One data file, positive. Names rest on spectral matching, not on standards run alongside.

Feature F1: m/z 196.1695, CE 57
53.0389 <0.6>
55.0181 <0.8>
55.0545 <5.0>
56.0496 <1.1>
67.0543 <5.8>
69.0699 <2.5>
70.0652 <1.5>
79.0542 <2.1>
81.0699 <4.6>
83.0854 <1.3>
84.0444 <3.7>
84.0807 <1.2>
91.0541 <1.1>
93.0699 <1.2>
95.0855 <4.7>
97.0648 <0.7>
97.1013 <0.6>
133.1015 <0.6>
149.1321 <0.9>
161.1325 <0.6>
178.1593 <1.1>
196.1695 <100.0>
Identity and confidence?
Likely formula C12H21NO ([M+H]+, ion C12H22NO+). (p = 0.74). Retention 8.3 min.
Possible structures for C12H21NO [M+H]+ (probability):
  5-[(E)-oct-1-enyl]pyrrolidin-2-one, CCCCCCC=CC1CCC(=O)N1: 16%
  not listed: 84%
Fragment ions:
  196.1695 C12H22NO+ precursor
  178.1593 C12H20N+
  161.1325 C12H17+
  149.1321 C11H17+
  133.1015 C10H13+
  97.1013 C7H13+
  97.0648 C6H9O+
  95.0855 C7H11+
  93.0699 C7H9+
  91.0541 C7H7+
  84.0807 C5H10N+
  84.0444 C4H6NO+
  83.0854 C6H11+
  81.0699 C6H9+
  79.0542 C6H7+
  70.0652 C4H8N+
  69.0699 C5H9+
  67.0543 C5H7+
  56.0496 C3H6N+
  55.0545 C4H7+
  55.0181 C3H3O+
  53.0389 C4H5+

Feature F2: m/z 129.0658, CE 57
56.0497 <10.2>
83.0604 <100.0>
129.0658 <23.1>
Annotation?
Ion formula C5H9N2O2+; adduct and structure open. Likely class: Carboxylic acids and derivatives. (p = 1.00). Retention 8.3 min.
Possible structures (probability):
  Glutamine, NC(=O)CCC(N)C(=O)O as [M+H-H2O]+: 30%
  2-Amino-4-cyanobutanoic acid, N#CCCC(N)C(=O)O as [M+H]+: 17%
  5-amino-3,4-dihydro-2H-pyrrole-2-carboxylic acid, NC1=NC(C(=O)O)CC1 as [M+H]+: 6%
  not listed: 47%
Fragment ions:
  129.0658 C5H9N2O2+ precursor
  83.0604 C4H7N2+
  56.0497 C3H6N+

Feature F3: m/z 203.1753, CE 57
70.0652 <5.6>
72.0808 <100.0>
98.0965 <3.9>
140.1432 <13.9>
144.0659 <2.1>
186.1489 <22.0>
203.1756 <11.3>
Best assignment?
Ion formula C10H23N2O2+; adduct and structure open. Likely class: Carboxylic acids and derivatives. (p = 1.00). Retention 8.3 min.
Fragment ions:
  203.1756 C10H23N2O2+ precursor
  186.1489 C10H20NO2+
  140.1432 C9H18N+
  72.0808 C4H10N+
  70.0652 C4H8N+

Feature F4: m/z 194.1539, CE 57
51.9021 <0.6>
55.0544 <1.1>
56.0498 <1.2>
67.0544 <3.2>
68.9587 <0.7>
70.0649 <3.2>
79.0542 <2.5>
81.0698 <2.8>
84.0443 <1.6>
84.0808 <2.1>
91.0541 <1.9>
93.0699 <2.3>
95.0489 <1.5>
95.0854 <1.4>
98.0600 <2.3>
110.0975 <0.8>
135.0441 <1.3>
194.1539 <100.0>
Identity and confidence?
Likely formula C12H19NO ([M+H]+, ion C12H20NO+). (p = 0.85). Retention 8.3 min.
Possible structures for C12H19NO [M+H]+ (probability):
  1-azatricyclo[7.3.1.05,13]tridecan-2-one, O=C1CCC2CCCC3CCCN1C32: 15%
  4-methyl-9-azatricyclo[7.3.0.03,5]dodecan-8-one, CC1C2CCC(=O)N3CCCC3CC12: 6%
  C=CCC1CCCC(=O)N2CCCC12: 5%
  not listed: 74%
Fragment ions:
  194.1539 C12H20NO+ precursor
  98.0600 C5H8NO+
  95.0854 C7H11+
  95.0489 C6H7O+
  93.0699 C7H9+
  91.0541 C7H7+
  84.0808 C5H10N+
  84.0443 C4H6NO+
  81.0698 C6H9+
  79.0542 C6H7+
  70.0649 C4H8N+
  67.0544 C5H7+
  56.0498 C3H6N+
  55.0544 C4H7+

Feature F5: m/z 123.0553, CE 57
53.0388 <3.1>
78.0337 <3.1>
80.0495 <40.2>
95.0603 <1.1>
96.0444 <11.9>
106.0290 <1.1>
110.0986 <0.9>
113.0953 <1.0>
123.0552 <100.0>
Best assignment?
[M+H]+ of Nicotinamide (C6H6N2O); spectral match. N=C(O)c1cccnc1. Class: Organoheterocyclic compounds / Pyridines and derivatives. Retention 8.3 min.
Fragment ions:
  123.0552 C6H7N2O+ precursor
  106.0290 C6H4NO+
  96.0444 C5H6NO+
  80.0495 C5H6N+
  78.0337 C5H4N+
  53.0388 C4H5+

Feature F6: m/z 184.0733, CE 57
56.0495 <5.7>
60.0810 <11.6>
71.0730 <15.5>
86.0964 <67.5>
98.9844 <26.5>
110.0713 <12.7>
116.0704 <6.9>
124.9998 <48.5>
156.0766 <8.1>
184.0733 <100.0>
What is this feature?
Ion formula C5H15NO4P+; adduct and structure open. (p = 1.00). Retention 8.3 min.
Fragment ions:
  184.0733 C5H15NO4P+ precursor
  124.9998 C2H6O4P+
  98.9844 H4O4P+
  86.0964 C5H12N+
  60.0810 C3H10N+
  56.0495 C3H6N+

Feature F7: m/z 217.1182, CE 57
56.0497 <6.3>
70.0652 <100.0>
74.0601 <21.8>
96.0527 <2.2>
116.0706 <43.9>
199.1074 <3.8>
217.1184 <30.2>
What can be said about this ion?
Likely formula C9H16N2O4 ([M+H]+, ion C9H17N2O4+). Likely class: Carboxylic acids and derivatives. (p = 0.96). Retention 8.3 min.
Possible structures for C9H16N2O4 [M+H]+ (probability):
  prolylthreonine, CC(O)C(NC(=O)C1CCCN1)C(=O)O: 47%
  H-thr-pro-oh, CC(O)C(N)C(=O)N1CCCC1C(=O)O: 4%
  not listed: 49%
Fragment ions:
  217.1184 C9H17N2O4+ precursor
  116.0706 C5H10NO2+
  74.0601 C3H8NO+
  70.0652 C4H8N+
  56.0497 C3H6N+

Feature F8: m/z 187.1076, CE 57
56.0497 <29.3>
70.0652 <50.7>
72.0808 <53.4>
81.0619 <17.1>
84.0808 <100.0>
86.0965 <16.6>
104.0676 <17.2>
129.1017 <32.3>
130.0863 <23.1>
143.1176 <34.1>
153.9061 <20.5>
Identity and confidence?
Ion formula C8H15N2O3+; adduct and structure open. Likely class: Carboxylic acids and derivatives. (p = 1.00). Retention 8.3 min.
Fragment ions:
  143.1176 C7H15N2O+
  130.0863 C6H12NO2+
  129.1017 C6H13N2O+
  86.0965 C5H12N+
  84.0808 C5H10N+
  72.0808 C4H10N+
  70.0652 C4H8N+
  56.0497 C3H6N+

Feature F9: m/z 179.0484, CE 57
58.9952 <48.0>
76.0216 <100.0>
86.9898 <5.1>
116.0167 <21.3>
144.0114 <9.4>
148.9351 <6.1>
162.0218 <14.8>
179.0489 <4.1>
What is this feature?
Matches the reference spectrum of Cys-gly. Formula C5H10N2O3S, ion [M+H]+, structure NC(CS)C(=O)NCC(=O)O. Class: Organic acids and derivatives / Carboxylic acids and derivatives. Retention 8.3 min.
Fragment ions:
  179.0489 C5H11N2O3S+ precursor
  116.0167 C4H6NOS+
  86.9898 C3H3OS+
  76.0216 C2H6NS+
  58.9952 C2H3S+

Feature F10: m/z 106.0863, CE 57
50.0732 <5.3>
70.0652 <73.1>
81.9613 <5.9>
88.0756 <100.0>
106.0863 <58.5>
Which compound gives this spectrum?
Likely formula C4H11NO2 ([M+H]+, ion C4H12NO2+). (p = 0.97). Retention 8.3 min.
Possible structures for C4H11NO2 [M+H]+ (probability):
  Diethanolamine, OCCNCCO: 7%
  1-aminobutane-1,3-diol, CC(O)CC(N)O: 7%
  1-[hydroxy(methyl)amino]propan-2-ol, CC(O)CN(C)O: 7%
  1-(methylamino)propane-2,2-diol, CNCC(C)(O)O: 4%
  Threoninol, CC(O)C(N)CO: 4%
  not listed: 71%
Fragment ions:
  106.0863 C4H12NO2+ precursor
  88.0756 C4H10NO+
  70.0652 C4H8N+

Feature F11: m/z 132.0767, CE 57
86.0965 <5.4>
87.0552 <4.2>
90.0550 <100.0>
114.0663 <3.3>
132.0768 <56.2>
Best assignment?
Creatine, C4H9N3O2, [M+H]+, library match (level 2). SMILES CN(CC(=O)O)C(=N)N. Class: Carboxylic acids and derivatives. Retention 8.3 min.
Fragment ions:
  132.0768 C4H10N3O2+ precursor
  114.0663 C4H8N3O+
  90.0550 C3H8NO2+
  87.0552 C3H7N2O+

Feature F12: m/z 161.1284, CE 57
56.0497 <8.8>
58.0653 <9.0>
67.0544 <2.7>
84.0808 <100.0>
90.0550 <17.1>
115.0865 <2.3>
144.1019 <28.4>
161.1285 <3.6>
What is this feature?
Ion formula C7H17N2O2+; adduct and structure open. Likely class: Carboxylic acids and derivatives. (p = 1.00). Retention 8.3 min.
Fragment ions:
  161.1285 C7H17N2O2+ precursor
  144.1019 C7H14NO2+
  90.0550 C3H8NO2+
  84.0808 C5H10N+
  58.0653 C3H8N+
  56.0497 C3H6N+

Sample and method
Organism or sample type: Homo sapiens
Mass spectrometer: Thermo Q Exactive HF hybrid Orbitrap
Material: A549 cells
Strain: A549
Time: 4 days
Treatment: mock infection (DMEM only)
Sample: genotype: Human
Title: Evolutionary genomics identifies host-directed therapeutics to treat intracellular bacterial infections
